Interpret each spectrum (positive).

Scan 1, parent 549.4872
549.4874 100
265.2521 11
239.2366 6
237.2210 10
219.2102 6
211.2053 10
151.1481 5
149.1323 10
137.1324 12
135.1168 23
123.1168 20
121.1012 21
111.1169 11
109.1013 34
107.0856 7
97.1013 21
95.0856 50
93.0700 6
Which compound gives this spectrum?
Fragment formulas: 135.1168 C10H15+, 109.1013 C8H13+, 95.0856 C7H11+. The ion is C35H65O4+. Likely class: Glycerolipids. RT 70.0 min.

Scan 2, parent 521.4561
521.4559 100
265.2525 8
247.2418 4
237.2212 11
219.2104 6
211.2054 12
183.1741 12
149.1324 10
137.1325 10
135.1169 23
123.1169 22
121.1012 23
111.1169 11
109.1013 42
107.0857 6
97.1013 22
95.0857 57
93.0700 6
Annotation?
Fragments: 135.1169 C10H15+, 121.1012 C9H13+, 109.1013 C8H13+, 95.0857 C7H11+. The ion is C33H61O4+. RT 69.0 min.

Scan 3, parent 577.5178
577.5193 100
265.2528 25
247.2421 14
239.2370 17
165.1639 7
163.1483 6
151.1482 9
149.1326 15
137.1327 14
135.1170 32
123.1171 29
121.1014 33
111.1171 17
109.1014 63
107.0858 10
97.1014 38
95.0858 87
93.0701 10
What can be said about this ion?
Main product ions: 121.1014 C9H13+, 109.1014 C8H13+, 97.1014 C7H13+, 95.0858 C7H11+. The ion is C37H69O4+. RT 71.4 min.

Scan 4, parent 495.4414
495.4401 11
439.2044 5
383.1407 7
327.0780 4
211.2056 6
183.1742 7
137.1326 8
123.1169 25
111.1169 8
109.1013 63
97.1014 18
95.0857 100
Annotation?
Assigned ions: 123.1169 C9H15+, 109.1013 C8H13+, 97.1014 C7H13+, 95.0857 C7H11+. The ion is C31H59O4+. Likely class: Glycerolipids. RT 69.0 min.

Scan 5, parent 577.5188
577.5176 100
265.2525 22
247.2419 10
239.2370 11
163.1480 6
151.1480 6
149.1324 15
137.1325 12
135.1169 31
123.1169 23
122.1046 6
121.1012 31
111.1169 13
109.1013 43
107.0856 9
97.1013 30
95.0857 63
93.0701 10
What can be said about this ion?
Assigned ions: 135.1169 C10H15+, 121.1012 C9H13+, 109.1013 C8H13+, 95.0857 C7H11+. The ion is C37H69O4+. RT 69.1 min.

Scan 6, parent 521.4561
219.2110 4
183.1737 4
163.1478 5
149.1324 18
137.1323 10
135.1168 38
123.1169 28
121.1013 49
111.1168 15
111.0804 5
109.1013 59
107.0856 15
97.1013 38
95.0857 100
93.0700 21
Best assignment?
Fragments: 121.1013 C9H13+, 109.1013 C8H13+, 95.0857 C7H11+. The ion is C33H61O4+. Likely class: Glycerolipids. RT 70.2 min.

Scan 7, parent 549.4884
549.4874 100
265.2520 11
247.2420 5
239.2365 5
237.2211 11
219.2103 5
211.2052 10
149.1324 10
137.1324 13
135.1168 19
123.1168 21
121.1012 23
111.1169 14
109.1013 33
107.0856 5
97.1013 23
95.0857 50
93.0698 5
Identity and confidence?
Peaks explained: 135.1168 C10H15+, 123.1168 C9H15+, 121.1012 C9H13+, 109.1013 C8H13+, 97.1013 C7H13+, 95.0857 C7H11+. The ion is C35H65O4+. RT 71.0 min.

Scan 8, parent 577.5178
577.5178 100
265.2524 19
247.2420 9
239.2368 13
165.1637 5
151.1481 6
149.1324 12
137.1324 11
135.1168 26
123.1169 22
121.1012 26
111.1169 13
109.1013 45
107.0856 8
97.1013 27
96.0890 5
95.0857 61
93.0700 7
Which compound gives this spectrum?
Fragment formulas: 135.1168 C10H15+, 123.1169 C9H15+, 121.1012 C9H13+, 109.1013 C8H13+, 97.1013 C7H13+, 95.0857 C7H11+. The ion is C37H69O4+. Likely class: Glycerolipids. RT 70.1 min.

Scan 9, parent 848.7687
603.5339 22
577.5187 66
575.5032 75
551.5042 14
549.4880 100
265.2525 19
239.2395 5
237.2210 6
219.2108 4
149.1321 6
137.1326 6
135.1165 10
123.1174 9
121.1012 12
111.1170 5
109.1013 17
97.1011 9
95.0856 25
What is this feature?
Peaks explained: 603.5339 C39H71O4+, 577.5187 C37H69O4+, 575.5032 C37H67O4+, 549.4880 C35H65O4+, 265.2525 C18H33O+, 95.0856 C7H11+. [M+NH4]+ of TG 50:2, C53H98O6 (rule-based lipid annotation). Sum composition; the individual chains are not resolved. RT 70.0 min.

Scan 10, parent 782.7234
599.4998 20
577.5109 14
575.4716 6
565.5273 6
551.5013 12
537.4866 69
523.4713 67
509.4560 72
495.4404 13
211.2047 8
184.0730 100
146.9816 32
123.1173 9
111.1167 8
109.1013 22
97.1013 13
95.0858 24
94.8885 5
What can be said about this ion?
Fragments: 537.4866 C34H65O4+, 523.4713 C33H63O4+, 509.4560 C32H61O4+. Lipid: TG 45:0 (C48H92O6, [M+NH4]+). RT 69.2 min.

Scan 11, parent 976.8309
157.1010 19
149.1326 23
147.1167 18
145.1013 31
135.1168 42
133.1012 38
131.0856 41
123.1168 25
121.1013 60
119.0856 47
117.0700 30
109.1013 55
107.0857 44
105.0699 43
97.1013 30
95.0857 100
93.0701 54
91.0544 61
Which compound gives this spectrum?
Fragment formulas: 121.1013 C9H13+, 119.0856 C9H11+, 109.1013 C8H13+, 95.0857 C7H11+, 93.0701 C7H9+, 91.0544 C7H7+. Best ion formula, uncertain: C63H110NO6+. RT 70.3 min.

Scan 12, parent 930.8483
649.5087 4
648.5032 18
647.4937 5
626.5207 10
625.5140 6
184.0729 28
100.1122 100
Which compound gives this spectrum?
The ion is C59H112NO6+. RT 70.0 min.

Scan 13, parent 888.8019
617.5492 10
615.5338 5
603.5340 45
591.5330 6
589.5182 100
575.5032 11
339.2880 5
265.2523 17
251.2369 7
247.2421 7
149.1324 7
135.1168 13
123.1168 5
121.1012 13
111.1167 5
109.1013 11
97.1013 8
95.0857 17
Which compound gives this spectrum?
Peaks explained: 603.5340 C39H71O4+, 589.5182 C38H69O4+, 265.2523 C18H33O+, 135.1168 C10H15+, 121.1012 C9H13+, 95.0857 C7H11+. [M+NH4]+ of TG 53:3, C56H102O6 (rule-based lipid annotation). RT 70.4 min.

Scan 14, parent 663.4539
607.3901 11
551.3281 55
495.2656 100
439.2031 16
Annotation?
Tris(2,4-di-tert-butylphenyl)phosphate, C42H63O4P, [M+H]+, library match (level 2). SMILES CC(C)(C)c1ccc(OP(=O)(Oc2ccc(C(C)(C)C)cc2C(C)(C)C)Oc2ccc(C(C)(C)C)cc2C(C)(C)C)c(C(C)(C)C)c1. RT 69.3 min.

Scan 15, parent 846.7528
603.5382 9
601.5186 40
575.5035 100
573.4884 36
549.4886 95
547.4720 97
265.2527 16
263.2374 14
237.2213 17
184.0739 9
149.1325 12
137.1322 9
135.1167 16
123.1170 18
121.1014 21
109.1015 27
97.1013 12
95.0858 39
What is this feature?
Fragment formulas: 575.5035 C37H67O4+, 547.4720 C35H63O4+. Lipid: TG 50:3 (C53H96O6, [M+NH4]+). Only the total of carbons and double bonds is known. RT 69.3 min.

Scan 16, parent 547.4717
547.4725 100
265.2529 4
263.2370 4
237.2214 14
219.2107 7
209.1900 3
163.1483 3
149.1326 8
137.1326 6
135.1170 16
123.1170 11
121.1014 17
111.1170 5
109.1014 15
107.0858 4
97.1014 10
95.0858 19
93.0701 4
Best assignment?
Peaks explained: 135.1170 C10H15+, 121.1014 C9H13+, 95.0858 C7H11+. The ion is C35H63O4+. RT 69.1 min.

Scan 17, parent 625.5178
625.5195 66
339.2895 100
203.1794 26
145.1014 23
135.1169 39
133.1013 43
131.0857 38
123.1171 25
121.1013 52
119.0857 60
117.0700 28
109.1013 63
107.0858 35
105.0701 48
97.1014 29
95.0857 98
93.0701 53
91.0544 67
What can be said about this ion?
Fragments: 339.2895 C21H39O3+, 95.0857 C7H11+, 91.0544 C7H7+. C41H69O4+; most likely C41H70O5 as [M+H-H2O]+. No structure assigned. Likely class: Glycerolipids. RT 71.0 min.

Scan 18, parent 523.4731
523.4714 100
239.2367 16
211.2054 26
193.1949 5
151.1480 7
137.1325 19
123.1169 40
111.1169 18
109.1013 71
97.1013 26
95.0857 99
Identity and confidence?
Fragments: 123.1169 C9H15+, 109.1013 C8H13+, 95.0857 C7H11+. The ion is C33H63O4+. RT 68.9 min.

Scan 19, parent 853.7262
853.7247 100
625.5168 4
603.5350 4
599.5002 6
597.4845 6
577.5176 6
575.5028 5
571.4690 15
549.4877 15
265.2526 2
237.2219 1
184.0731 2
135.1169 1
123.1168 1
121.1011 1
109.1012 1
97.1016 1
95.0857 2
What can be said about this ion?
Fragments: 625.5168 C39H70NaO4+, 603.5350 C39H71O4+, 599.5002 C37H68NaO4+, 597.4845 C37H66NaO4+, 571.4690 C35H64NaO4+, 265.2526 C18H33O+. Best ion formula, uncertain: C53H98NaO6+. RT 69.9 min.

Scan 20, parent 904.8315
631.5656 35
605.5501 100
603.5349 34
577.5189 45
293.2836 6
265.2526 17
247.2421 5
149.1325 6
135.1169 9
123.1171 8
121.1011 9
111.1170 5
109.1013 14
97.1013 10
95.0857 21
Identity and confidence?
[M+NH4]+ of TG 54:2, C57H106O6 (rule-based lipid annotation). Only the total of carbons and double bonds is known. RT 71.5 min.

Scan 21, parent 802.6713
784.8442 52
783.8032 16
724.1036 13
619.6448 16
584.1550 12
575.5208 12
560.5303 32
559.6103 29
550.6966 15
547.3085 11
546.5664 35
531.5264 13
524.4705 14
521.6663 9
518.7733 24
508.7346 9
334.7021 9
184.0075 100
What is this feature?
Not annotated. RT 69.5 min.

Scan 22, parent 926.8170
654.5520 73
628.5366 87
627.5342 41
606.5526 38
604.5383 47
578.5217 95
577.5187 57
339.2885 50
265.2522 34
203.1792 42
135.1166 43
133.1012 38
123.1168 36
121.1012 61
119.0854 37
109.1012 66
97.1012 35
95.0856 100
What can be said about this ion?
Peaks explained: 577.5187 C37H69O4+, 339.2885 C21H39O3+, 135.1166 C10H15+, 121.1012 C9H13+, 109.1012 C8H13+, 95.0856 C7H11+. triacylglycerol; TG 56:5; C59H104O6; [M+NH4]+. Only the total of carbons and double bonds is known. RT 70.6 min.

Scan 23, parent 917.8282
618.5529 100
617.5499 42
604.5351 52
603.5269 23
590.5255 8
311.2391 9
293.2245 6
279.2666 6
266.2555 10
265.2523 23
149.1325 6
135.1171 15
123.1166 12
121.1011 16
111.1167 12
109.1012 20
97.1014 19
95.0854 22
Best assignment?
Peaks explained: 617.5499 C40H73O4+, 265.2523 C18H33O+, 121.1011 C9H13+, 109.1012 C8H13+, 97.1014 C7H13+, 95.0854 C7H11+. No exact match. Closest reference: TG 53:3 ([M+NH4]+ 888.8015), shifted by +29.0265 (+CH3N). Likely C57H105NO6, observed as [M+NH4]+. The scaffold is a hypothesis. RT 71.0 min.

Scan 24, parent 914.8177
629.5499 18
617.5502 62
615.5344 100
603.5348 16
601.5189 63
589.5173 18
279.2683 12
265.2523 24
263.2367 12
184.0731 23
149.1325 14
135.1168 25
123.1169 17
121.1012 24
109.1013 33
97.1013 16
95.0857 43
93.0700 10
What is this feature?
Peaks explained: 617.5502 C40H73O4+, 615.5344 C40H71O4+, 601.5189 C39H69O4+, 135.1168 C10H15+, 109.1013 C8H13+, 95.0857 C7H11+. [M+NH4]+ of TG 55:4, C58H104O6 (rule-based lipid annotation). Only the total of carbons and double bonds is known. RT 70.4 min.

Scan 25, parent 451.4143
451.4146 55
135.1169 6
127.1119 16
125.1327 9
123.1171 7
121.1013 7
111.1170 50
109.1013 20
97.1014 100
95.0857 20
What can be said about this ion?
Fragment formulas: 111.1170 C8H15+, 109.1013 C8H13+, 97.1014 C7H13+, 95.0857 C7H11+. The ion is best explained as C29H55O3+. RT 68.6 min.

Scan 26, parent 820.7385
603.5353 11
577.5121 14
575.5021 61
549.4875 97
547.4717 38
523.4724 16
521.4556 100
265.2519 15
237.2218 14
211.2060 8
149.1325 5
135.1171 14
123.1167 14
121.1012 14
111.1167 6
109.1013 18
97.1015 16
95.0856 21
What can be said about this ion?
Lipid: TG 48:2 (C51H94O6, [M+NH4]+). RT 69.1 min.

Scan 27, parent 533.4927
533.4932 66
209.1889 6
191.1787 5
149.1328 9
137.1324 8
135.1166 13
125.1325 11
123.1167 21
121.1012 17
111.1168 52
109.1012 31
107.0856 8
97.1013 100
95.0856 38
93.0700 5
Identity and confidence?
Main product ions: 123.1167 C9H15+, 121.1012 C9H13+, 111.1168 C8H15+, 109.1012 C8H13+, 97.1013 C7H13+, 95.0856 C7H11+. Best ion formula, uncertain: C35H65O3+. RT 70.5 min.

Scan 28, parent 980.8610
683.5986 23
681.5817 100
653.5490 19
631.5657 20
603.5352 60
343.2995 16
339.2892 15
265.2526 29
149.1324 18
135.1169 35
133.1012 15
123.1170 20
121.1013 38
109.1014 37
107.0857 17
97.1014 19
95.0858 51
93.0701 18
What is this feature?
[M+NH4]+ of TG 60:6, C63H110O6 (rule-based lipid annotation). Sum composition; the individual chains are not resolved. RT 71.1 min.

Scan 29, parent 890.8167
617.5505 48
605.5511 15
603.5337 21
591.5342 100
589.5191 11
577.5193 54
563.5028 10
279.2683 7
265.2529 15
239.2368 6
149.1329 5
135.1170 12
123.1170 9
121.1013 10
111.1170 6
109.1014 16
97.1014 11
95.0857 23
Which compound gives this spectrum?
Fragment formulas: 617.5505 C40H73O4+, 603.5337 C39H71O4+, 591.5342 C38H71O4+, 577.5193 C37H69O4+, 109.1014 C8H13+, 95.0857 C7H11+. Lipid: TG 53:2 (C56H104O6, [M+NH4]+). RT 71.1 min.

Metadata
Source: Homo sapiens
MS platform: LTQ Orbitrap Velos
Preparation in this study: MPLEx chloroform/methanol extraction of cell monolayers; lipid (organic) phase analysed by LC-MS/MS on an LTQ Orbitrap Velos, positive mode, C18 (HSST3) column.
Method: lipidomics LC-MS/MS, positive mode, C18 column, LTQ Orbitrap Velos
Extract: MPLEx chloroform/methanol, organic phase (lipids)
Time: 36 h
Material: cultured lung cells, lipid extract
Strain: Calu-3
Treatment: mock infection
Dataset: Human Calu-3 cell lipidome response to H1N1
Tags: omics, lipidomics, H7N9
